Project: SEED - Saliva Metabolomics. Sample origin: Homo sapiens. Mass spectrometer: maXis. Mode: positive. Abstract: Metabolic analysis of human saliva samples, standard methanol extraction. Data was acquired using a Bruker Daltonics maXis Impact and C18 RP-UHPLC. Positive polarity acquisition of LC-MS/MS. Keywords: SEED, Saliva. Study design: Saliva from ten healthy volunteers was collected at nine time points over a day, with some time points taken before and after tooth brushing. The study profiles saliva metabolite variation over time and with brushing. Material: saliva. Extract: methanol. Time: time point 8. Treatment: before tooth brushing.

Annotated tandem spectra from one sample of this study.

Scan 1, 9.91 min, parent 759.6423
strong (>30%): 184.0746 [C5H15NO4P+] 577.5216
medium (5-30%): 575.5067 576.5115 578.5229
weak (<5%): 95.0865 123.1171 125.0014 185.0779 237.2218 239.2366 265.2545 313.2735 339.2899 352.2840 385.2757 579.5280 759.6339 [precursor]
Interpretation: SM 38:1;O2, C43H87N2O6P, [M+H]+; sphingomyelin by its class-specific fragments. Only the total of carbons and double bonds is known.

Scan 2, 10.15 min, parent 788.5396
strong (>30%): 184.0743 [C5H15NO4P+] 603.5378 [C39H71O4+]
medium (5-30%): 185.0775 604.5400 605.5508 [C39H73O4+] 786.6021
weak (<5%): 86.0976 167.9806 186.0790 207.9993 265.2530 339.2944 352.2829 601.5193 602.5229 606.5552 784.7267 786.5012
Interpretation: Ion C42H79NO10P+, likely [M+H]+ of C42H78NO10P; structure open. Class: Glycerophospholipids. Confidence 0.97.

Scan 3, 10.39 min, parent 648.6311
strong (>30%): 280.2648 [C18H34NO+] 298.2759 [C18H36NO2+]
medium (5-30%): 151.1467 249.1113 262.2526 [C18H32N+] 263.2387 [C18H31O+] 264.2417 264.2735 281.2719 284.2998 285.2449 [C17H33O3+] 368.3899 [C24H50NO+] 392.3910 [C26H50NO+] 549.4901 630.6188 [C42H80NO2+] 634.6584 635.6617 645.5321
Interpretation: Ion C42H82NO3+, likely [M+H]+ of C42H81NO3; structure open. Confidence 0.99.

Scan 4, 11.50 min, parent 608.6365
strong (>30%): 268.3014 [C18H38N+]
medium (5-30%): 269.3050 286.3109 [C18H40NO+] 340.3598 [C22H46NO+] 341.3635 590.6239 [C40H80NO+] 591.6247 605.4174 608.6338 [precursor]
weak (<5%): 111.1191 123.0433 181.0836 282.2754 283.2775 299.3098 592.6317 606.4335
Interpretation: Ion C40H82NO2+, likely [M+H]+ of C40H81NO2; structure open. Confidence 0.96.
Candidates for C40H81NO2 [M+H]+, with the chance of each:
- 0.22 N-[(2S,3R)-3-hydroxyoctadecan-2-yl]docosanamide, CCCCCCCCCCCCCCCCCCCCCC(=O)NC(C)C(O)CCCCCCCCCCCCCCC
- 0.03 CCCCCCCCCCCCCCCCCCCCCC(=O)NC(CO)CCCCCCCCCCCCCCCC (in silico)
- 0.75 none of these

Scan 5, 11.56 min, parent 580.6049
strong (>30%): 268.3011 [C18H38N+] 312.3272 [C20H42NO+]
medium (5-30%): 269.3032 286.3117 [C18H40NO+] 313.3306 562.5940 [C38H76NO+] 563.5970 578.6615 580.6048 [precursor]
weak (<5%): 270.3080 284.2941 287.3167 296.3323 299.3094 564.6019 577.3937
Interpretation: Ion C38H78NO2+, likely [M+H]+ of C38H77NO2; structure open. Confidence 0.95.

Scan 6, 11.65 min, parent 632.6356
strong (>30%): 266.2859 [C18H36N+] 268.3012 [C18H38N+]
medium (5-30%): 97.1037 267.2885 269.3045 284.2928 368.3933 369.3879 614.6226 [C42H80NO+] 615.6320 616.6420 617.6459 632.6312 [precursor]
weak (<5%): 629.5601
Interpretation: The ion is C42H82NO2+. Confidence 0.99.
Candidates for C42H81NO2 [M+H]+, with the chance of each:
- 0.30 N-[(E,2S,3R)-3-hydroxyoctadec-4-en-2-yl]tetracos-15-enamide, CCCCCCCCC=CCCCCCCCCCCCCCC(=O)NC(C)C(O)C=CCCCCCCCCCCCCC
- 0.70 none of these
